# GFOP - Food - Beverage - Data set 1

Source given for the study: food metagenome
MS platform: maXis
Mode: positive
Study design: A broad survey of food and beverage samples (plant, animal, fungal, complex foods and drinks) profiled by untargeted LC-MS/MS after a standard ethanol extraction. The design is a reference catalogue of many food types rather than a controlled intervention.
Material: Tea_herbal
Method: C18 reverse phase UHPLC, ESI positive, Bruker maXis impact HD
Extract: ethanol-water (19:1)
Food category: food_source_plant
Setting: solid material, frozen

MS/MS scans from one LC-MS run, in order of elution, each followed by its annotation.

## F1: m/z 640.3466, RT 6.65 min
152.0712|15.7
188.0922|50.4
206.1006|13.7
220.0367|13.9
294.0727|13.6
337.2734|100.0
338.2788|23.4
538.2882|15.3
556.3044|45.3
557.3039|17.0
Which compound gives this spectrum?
Ion C29H55NO12P+, likely [M+H]+ of C29H54NO12P; structure open. Likely class: Glycerophospholipids.
Structure candidates for C29H54NO12P [M+H]+, most likely first: CCCCCC=CCC=CCCCCCCCC(=O)OCC(O)COP(=O)(O)OCCNCC1(O)OCC(O)C(O)C1O, p=44%; CCCCCC=CCC=CCCCCCCCC(=O)OC(CO)COP(=O)(O)OCCNCC1(O)OCC(O)C(O)C1O, p=27%; Hexosyl LPE 18:2, CCCCCC=CCC=CCCCCCCCC(=O)OC(CO)COP(=O)(O)OCCNC1OC(CO)C(O)C(O)C1O, p=6%; something else, p=23%
Fragment ions: m/z 556.3044 C28H47NO8P+; m/z 337.2734 C21H37O3+; m/z 220.0367 C7H11NO5P+; m/z 188.0922 C8H14NO4+; m/z 152.0712 C8H10NO2+

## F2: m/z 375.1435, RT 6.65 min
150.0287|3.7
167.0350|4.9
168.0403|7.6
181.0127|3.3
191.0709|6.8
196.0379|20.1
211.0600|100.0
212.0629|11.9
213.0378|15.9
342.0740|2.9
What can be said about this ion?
Ion C20H23O7+, likely [M+H]+ of C20H22O7; structure open.
Fragment ions: m/z 211.0600 C10H11O5+; m/z 196.0379 C9H8O5+•; m/z 191.0709 C11H11O3+; m/z 167.0350 C8H7O4+

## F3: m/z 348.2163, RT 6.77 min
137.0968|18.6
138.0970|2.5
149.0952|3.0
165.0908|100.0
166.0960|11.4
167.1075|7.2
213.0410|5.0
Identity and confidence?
The ion is C20H30NO4+.
Structure candidates for C20H26O4 [M+NH4]+, most likely first: 2-Methoxy-6-(2-methoxy-4-propylphenoxy)-4-propylphenol, CCCc1ccc(Oc2cc(CCC)cc(OC)c2O)c(OC)c1, p=18%; something else, p=82%
Fragment ions: m/z 167.1075 C10H15O2+; m/z 165.0908 C10H13O2+; m/z 137.0968 C9H13O+

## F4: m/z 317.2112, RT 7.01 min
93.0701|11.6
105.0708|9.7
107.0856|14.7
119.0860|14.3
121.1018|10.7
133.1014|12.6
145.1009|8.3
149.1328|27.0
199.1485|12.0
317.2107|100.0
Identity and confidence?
The ion is C20H29O3+.
Fragment ions: m/z 317.2107 precursor; m/z 199.1485 C15H19+; m/z 149.1328 C11H17+; m/z 145.1009 C11H13+; m/z 133.1014 C10H13+; m/z 121.1018 C9H13+; m/z 119.0860 C9H11+; m/z 107.0856 C8H11+; m/z 105.0708 C8H9+; m/z 93.0701 C7H9+

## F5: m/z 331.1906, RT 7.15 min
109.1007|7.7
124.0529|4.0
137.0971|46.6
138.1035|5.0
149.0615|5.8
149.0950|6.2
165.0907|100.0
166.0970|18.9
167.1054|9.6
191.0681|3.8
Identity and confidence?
The ion is C20H27O4+.
Fragment ions: m/z 165.0907 C10H13O2+; m/z 137.0971 C9H13O+; m/z 109.1007 C8H13+
